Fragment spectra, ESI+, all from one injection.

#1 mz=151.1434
- 58.066 (16%) "C3H8N+ (loss of C3H11NO2)"
- 59.074 (8%)
- 76.075 (100%) "C3H10NO+ (loss of C3H9NO)"
- 77.079 (3%)
- 96.044 (1%)
- 106.064 (1%)
- 108.043 (3%)
- 109.052 (2%)
- 109.085 (1%)
- 120.044 (4%)
- 122.059 (2%)
- 135.067 (2%)
Ion formula C6H19N2O2+; adduct and structure open. Class: Organonitrogen compounds. Elutes at 16 s.

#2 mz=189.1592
- 58.066 (4%)
- 60.045 (4%)
- 76.075 (34%) "C3H10NO+ (loss of C6H11NO)"
- 81.053 (1%)
- 82.065 (4%) "C5H8N+ (loss of C4H13NO2)"
- 84.081 (13%) "C5H10N+ (loss of C4H11NO2)"
- 96.080 (10%) "C6H10N+ (loss of C3H11NO2)"
- 97.089 (17%)
- 98.096 (39%) "C6H12N+ (loss of C3H9NO2)"
- 99.103 (29%)
- 100.109 (2%)
- 101.020 (1%)
- 114.090 (100%) "C6H12NO+ (loss of C3H9NO)"
- 115.093 (4%)
- 116.106 (82%) "C6H14NO+ (loss of C3H7NO)"
- 117.109 (4%)
- 119.028 (1%)
- 131.059 (2%)
- 144.114 (1%)
- 145.072 (1%)
- 171.150 (2%)
Ion formula C9H21N2O2+; adduct and structure open. Elutes at 16 s.

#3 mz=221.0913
- 84.044 (12%) "C4H6NO+ (loss of C7H7NO2)"
- 84.080 (8%) "C5H10N+ (loss of C6H3NO3)"
- 95.049 (8%) "C6H7O+ (loss of C5H6N2O2)"
- 108.044 (10%) "C6H6NO+ (loss of C5H7NO2)"
- 115.052 (9%)
- 124.076 (10%) "C7H10NO+ (loss of C4H3NO2)"
- 130.063 (100%) "C9H8N+ (loss of C2H5NO3)"
- 131.067 (14%)
- 132.043 (82%) "C8H6NO+ (loss of C3H7NO2)"
- 133.049 (19%)
- 133.071 (8%)
- 134.059 (8%) "C8H8NO+ (loss of C3H5NO2)"
- 143.034 (7%)
- 146.060 (34%)
- 147.065 (8%)
- 150.053 (11%)
- 157.073 (18%)
- 158.060 (50%) "C10H8NO+ (loss of CH5NO2)"
- 160.071 (11%)
- 161.072 (20%)
- 162.054 (8%) "C9H8NO2+ (loss of C2H5NO)"
- 163.038 (8%) "C9H7O3+ (loss of C2H6N2)"
- 175.087 (36%) "C10H11N2O+ (loss of CH2O2)"
- 178.085 (23%) "C10H12NO2+ (loss of HNCO)"
- 202.097 (8%)
- 203.080 (17%) "C11H11N2O2+ (loss of H2O)"
- 204.102 (11%)
- 206.079 (11%)
Likely formula C11H12N2O3 ([M+H]+, ion C11H13N2O3+). Elutes at 26 s.
Candidates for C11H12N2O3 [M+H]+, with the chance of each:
0.45 Oxindolylalanine, NC(CC1C(=O)Nc2ccccc21)C(=O)O
0.13 2-amino-3-(5-hydroxy-3H-indol-3-yl)propanoic acid, NC(CC1C=Nc2ccc(O)cc21)C(=O)O
0.42 something else

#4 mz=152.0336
- 78.031 (7%)
- 80.050 (9%) "C5H6N+ (loss of C2O3)"
- 82.065 (7%)
- 92.050 (8%)
- 95.012 (100%) "C5H3O2+ (loss of C2H3NO)"
- 96.017 (13%)
- 96.043 (23%) "C5H6NO+ (loss of C2O2)"
- 108.043 (35%) "C6H6NO+ (loss of CO2)"
- 108.080 (6%)
- 110.060 (25%)
- 122.086 (5%)
- 126.055 (9%)
- 136.039 (15%)
- 136.075 (6%)
- 137.083 (14%)
- 139.060 (6%)
- 150.090 (8%)
Ion formula C7H6NO3+; adduct and structure open. Elutes at 35 s.
Candidates, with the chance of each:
0.21 N-(2-furoyl)glycine, O=C(O)CNC(=O)c1ccco1 as [M+H-H2O]+
0.05 cyanomethyl furan-3-carboxylate, N#CCOC(=O)c1ccoc1 as [M+H]+
0.74 something else

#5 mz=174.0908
- 81.032 (11%) "C5H5O+ (loss of C6H7N)"
- 93.060 (7%)
- 100.076 (12%)
- 107.073 (14%) "C7H9N+•"
- 116.049 (3%) "C8H6N+ (loss of C3H6O)"
- 117.057 (3%)
- 120.080 (3%) "C8H10N+ (loss of C3H2O)"
- 130.065 (7%) "C9H8N+ (loss of C2H4O)"
- 131.072 (13%) "C9H9N+•"
- 132.079 (13%) "C9H10N+ (loss of C2H2O)"
- 133.084 (3%)
- 134.059 (5%) "C8H8NO+ (loss of C3H4)"
- 144.081 (38%) "C10H10N+ (loss of CH2O)"
- 145.080 (6%)
- 146.095 (7%) "C10H12N+ (loss of CO)"
- 147.094 (3%)
- 158.087 (4%)
- 159.070 (2%)
- 174.090 (100%) "C11H12NO+ precursor"
Ion formula C11H12NO+; adduct and structure open. Elutes at 45 s.

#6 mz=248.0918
- 84.044 (36%) "C4H6NO+ (loss of C9H8O3)"
- 85.027 (100%) "C4H5O2+ (loss of C9H9NO2)"
- 86.031 (11%)
- 91.054 (24%) "C7H7+ (loss of C6H7NO4)"
- 92.057 (6%)
- 111.082 (4%)
- 122.026 (4%)
- 130.049 (16%) "C5H8NO3+ (loss of C8H6O)"
- 136.074 (17%) "C8H10NO+ (loss of C5H4O3)"
- 144.100 (16%)
- 187.097 (6%)
- 199.089 (4%)
- 246.168 (6%)
Likely formula C13H13NO4 ([M+H]+, ion C13H14NO4+). Elutes at 101 s.

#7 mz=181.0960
- 105.033 (8%) "C7H5O+ (loss of C2H8N2O)"
- 107.060 (5%) "C6H7N2+ (loss of C3H6O2)"
- 108.066 (11%)
- 109.076 (10%) "C6H9N2+ (loss of C3H4O2)"
- 121.075 (19%) "C7H9N2+ (loss of C2H4O2)"
- 122.083 (12%) "C7H10N2+•"
- 125.071 (5%) "C6H9N2O+ (loss of C3H4O)"
- 135.091 (100%) "C8H11N2+ (loss of CH2O2)"
- 136.098 (29%)
- 139.030 (6%)
- 148.067 (5%)
- 163.087 (6%)
- 181.097 (12%) "C9H13N2O2+ precursor"
Ion formula C9H13N2O2+; adduct and structure open. Elutes at 137 s.

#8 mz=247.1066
- 91.052 (1%)
- 115.053 (27%) "C9H7+ (loss of C4H8N2O3)"
- 116.057 (3%)
- 130.064 (48%) "C9H8N+ (loss of C4H7NO3)"
- 131.067 (4%)
- 142.064 (17%) "C10H8N+ (loss of C3H7NO3)"
- 143.069 (2%)
- 145.102 (1%)
- 160.080 (1%)
- 163.112 (1%)
- 170.059 (100%) "C11H8NO+ (loss of C2H7NO2)"
- 171.062 (16%)
- 172.071 (3%)
- 173.059 (1%)
- 191.071 (1%)
- 202.086 (1%)
Ion formula C13H15N2O3+; adduct and structure open. Elutes at 195 s.

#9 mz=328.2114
- 79.054 (8%) "C6H7+"
- 81.070 (95%) "C6H9+"
- 82.073 (6%)
- 85.027 (31%) "C4H5O2+"
- 93.068 (6%) "C7H9+"
- 95.086 (11%) "C7H11+"
- 97.100 (10%) "C7H13+"
- 105.070 (12%) "C8H9+"
- 107.085 (17%) "C8H11+"
- 108.085 (6%)
- 119.085 (7%) "C9H11+"
- 123.080 (6%) "C8H11O+"
- 125.095 (86%) "C8H13O+"
- 126.098 (9%)
- 136.084 (6%)
- 137.097 (8%)
- 144.102 (35%)
- 145.049 (11%) "C6H9O4+ (loss of C11H21NO)"
- 149.094 (16%)
- 165.072 (6%)
- 165.091 (10%) "C10H13O2+ (loss of C7H17NO3)"
- 183.101 (20%) "C10H15O3+ (loss of C7H15NO2)"
- 185.098 (6%)
- 188.072 (6%)
- 201.063 (7%)
- 269.139 (7%) "C14H21O5+ (loss of C3H9N)"
- 326.198 (9%)
- 328.210 (100%) "C17H30NO5+ precursor"
Ion formula C17H30NO5+; adduct and structure open. Elutes at 205 s.

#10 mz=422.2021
- 83.049 (5%) "C5H7O+"
- 95.086 (4%) "C7H11+"
- 105.069 (7%) "C8H9+"
- 107.085 (5%) "C8H11+"
- 113.020 (5%)
- 123.117 (9%) "C9H15+"
- 135.090 (14%)
- 141.126 (28%) "C9H17O+"
- 147.115 (44%) "C11H15+"
- 148.120 (6%)
- 151.074 (5%) "C9H11O2+"
- 165.126 (89%) "C11H17O+"
- 166.131 (10%)
- 169.120 (15%)
- 175.111 (6%) "C12H15O+"
- 180.101 (19%) "C10H14NO2+"
- 193.122 (100%) "C12H17O2+"
- 194.125 (20%)
- 203.111 (6%)
- 209.115 (4%) "C12H17O3+"
- 211.132 (43%) "C12H19O3+"
- 229.086 (5%) "C14H13O3+ (loss of C4H19NO7)"
- 229.143 (76%) "C12H21O4+ (loss of C6H11NO6)"
- 230.146 (9%)
- 245.080 (9%)
- 245.127 (60%)
- 246.133 (9%)
- 247.093 (12%)
Likely formula C18H28O10 ([M+NH4]+, ion C18H32NO10+). Elutes at 210 s.

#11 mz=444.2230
- 93.068 (2%)
- 120.080 (4%)
- 121.065 (4%)
- 127.075 (2%)
- 130.065 (4%)
- 131.086 (2%)
- 137.060 (3%)
- 137.098 (2%)
- 145.099 (3%)
- 151.075 (100%) "C9H11O2+"
- 152.078 (11%)
- 170.060 (2%)
- 175.071 (2%)
- 191.106 (3%)
- 200.128 (2%)
- 203.103 (3%)
- 205.084 (2%)
- 217.086 (4%)
- 231.102 (2%)
- 247.089 (4%)
- 247.132 (19%) "C15H19O3+ (loss of C6H15NO6)"
- 248.130 (3%)
- 249.119 (5%)
- 265.145 (5%)
- 267.126 (2%)
- 269.121 (2%)
- 269.141 (2%)
- 270.088 (2%)
Likely formula C21H30O9 ([M+NH4]+, ion C21H34NO9+). Elutes at 219 s.
Candidates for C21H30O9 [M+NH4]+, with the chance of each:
0.37 gamma-CEHC Glc, Cc1c(OC2OC(CO)C(O)C(O)C2O)cc2c(c1C)OC(C)(CCC(=O)O)CC2
0.63 something else

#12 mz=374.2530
- 69.068 (9%)
- 81.069 (6%) "C6H9+"
- 85.028 (24%) "C4H5O2+"
- 87.044 (6%) "C4H7O2+"
- 93.070 (13%) "C7H9+"
- 95.085 (15%) "C7H11+"
- 97.064 (12%) "C6H9O+"
- 107.085 (19%) "C8H11+"
- 109.101 (13%) "C8H13+"
- 111.080 (7%) "C7H11O+"
- 121.099 (7%)
- 125.095 (6%) "C8H13O+"
- 127.111 (22%) "C8H15O+"
- 131.086 (7%) "C10H11+"
- 135.116 (58%) "C10H15+"
- 136.119 (9%)
- 144.101 (22%) "C7H14NO2+"
- 149.058 (11%) "C9H9O2+"
- 153.126 (44%) "C10H17O+"
- 171.115 (15%) "C13H15+"
- 171.138 (26%) "C10H19O2+"
- 173.131 (9%) "C13H17+"
- 191.147 (8%)
- 195.137 (7%) "C12H19O2+ (loss of C7H17NO4)"
- 217.122 (9%)
- 297.168 (19%) "C16H25O5+ (loss of C3H11NO)"
- 372.243 (6%)
- 374.254 (100%) "C19H36NO6+ precursor"
acylcarnitine; CAR 12:1;O2; C19H35NO6; [M+H]+. Elutes at 223 s.

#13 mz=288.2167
- 80.048 (7%) "C5H6N+"
- 83.085 (7%) "C6H11+"
- 85.027 (100%) "C4H5O2+"
- 105.069 (14%) "C8H9+ (loss of C7H21NO4)"
- 107.085 (7%) "C8H11+ (loss of C7H19NO4)"
- 124.042 (8%)
- 131.044 (6%)
- 131.082 (8%)
- 133.099 (14%) "C10H13+ (loss of C5H17NO4)"
- 135.116 (6%) "C10H15+ (loss of C5H15NO4)"
- 142.075 (6%)
- 143.086 (8%)
- 144.103 (12%)
- 145.099 (10%)
- 147.114 (11%)
- 165.054 (9%)
- 169.102 (7%)
- 170.045 (9%)
- 171.117 (13%) "C13H15+ (loss of C2H15NO4)"
- 172.077 (8%)
- 175.079 (6%)
- 182.096 (11%)
- 189.129 (15%)
- 190.131 (11%)
- 228.106 (15%)
- 229.146 (7%)
- 235.132 (11%)
- 288.217 (8%) "C15H30NO4+ precursor"
Ion formula C15H30NO4+; adduct and structure open. Class: Fatty Acyls. Elutes at 230 s.

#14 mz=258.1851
- 94.029 (3%)
- 119.085 (3%)
- 121.065 (11%) "C8H9O+ (loss of C9H15N)"
- 133.100 (3%)
- 135.079 (3%)
- 145.062 (5%)
- 147.080 (58%) "C10H11O+ (loss of C7H13N)"
- 148.083 (8%)
- 159.079 (22%) "C11H11O+ (loss of C6H13N)"
- 160.087 (5%)
- 161.095 (4%) "C11H13O+ (loss of C6H11N)"
- 171.080 (42%) "C12H11O+ (loss of C5H13N)"
- 172.085 (7%)
- 173.096 (15%) "C12H13O+ (loss of C5H11N)"
- 174.100 (3%)
- 181.086 (4%)
- 187.111 (4%)
- 198.104 (8%)
- 199.108 (6%)
- 200.111 (3%)
- 213.126 (96%) "C15H17O+ (loss of C2H7N)"
- 214.132 (14%)
- 215.143 (82%) "C15H19O+ (loss of C2H5N)"
- 216.144 (11%)
- 221.152 (3%)
- 229.157 (4%) "C16H21O+ (loss of CH3N)"
- 241.160 (3%)
- 258.185 (100%) "C17H24NO+ precursor"
Ion formula C17H24NO+; adduct and structure open. Elutes at 235 s.

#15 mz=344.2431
- 67.051 (5%)
- 81.069 (50%) "C6H9+"
- 85.028 (15%) "C4H5O2+"
- 105.072 (8%)
- 123.082 (5%)
- 123.116 (100%) "C9H15+"
- 124.124 (6%)
- 131.088 (5%)
- 133.099 (6%)
- 135.080 (5%) "C9H11O+"
- 137.055 (7%)
- 141.126 (42%) "C9H17O+"
- 142.131 (5%)
- 144.099 (14%)
- 145.102 (5%)
- 155.087 (5%)
- 167.079 (6%)
- 173.129 (5%)
- 187.106 (5%)
- 237.128 (5%)
- 253.125 (6%)
- 271.125 (6%)
- 285.168 (6%) "C15H25O5+ (loss of C3H9N)"
- 344.243 (68%) "C18H34NO5+ precursor"
Ion formula C18H34NO5+; adduct and structure open. Elutes at 255 s.

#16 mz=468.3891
- 89.059 (65%)
- 133.085 (100%)
- 134.089 (5%)
- 151.097 (9%)
- 177.112 (31%)
- 178.115 (7%)
- 195.121 (6%) "C8H19O5+"
- 239.143 (8%)
- 283.176 (50%)
- 284.181 (7%)
Likely formula C24H50O7 ([M+NH4]+, ion C24H54NO7+). Class: Organooxygen compounds. Elutes at 427 s.
Candidates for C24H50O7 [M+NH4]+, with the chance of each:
0.30 Hexaethylene glycol monododecyl ether, CCCCCCCCCCCCOCCOCCOCCOCCOCCOCCO
0.07 CCCCCCCCCCC(C)OCCOCCOCCOCCOCCOCCO (in silico)
0.07 CC(C)CC(C)CC(CC(C)C)OCCOCCOCCOCCOCCOCCO
0.56 something else

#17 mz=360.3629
- 91.053 (65%) "C7H7+"
- 92.056 (6%)
- 123.043 (5%)
- 268.300 (90%) "C18H38N+ (loss of C7H8)"
- 269.301 (12%)
- 360.363 (100%) "C25H46N+ precursor"
Cetalkonium, CCCCCCCCCCCCCCCC[N+](C)(C)Cc1ccccc1 or a close isomer (C25H46N, [M]+). Elutes at 471 s.
Candidates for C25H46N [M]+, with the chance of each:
0.97 Cetalkonium, CCCCCCCCCCCCCCCC[N+](C)(C)Cc1ccccc1
0.03 something else

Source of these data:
Species: Homo sapiens
Instrument: maXis
Material: urine
Treatment: shipping simulation
Data set: Urine Storage Study 5.16.22
Tags: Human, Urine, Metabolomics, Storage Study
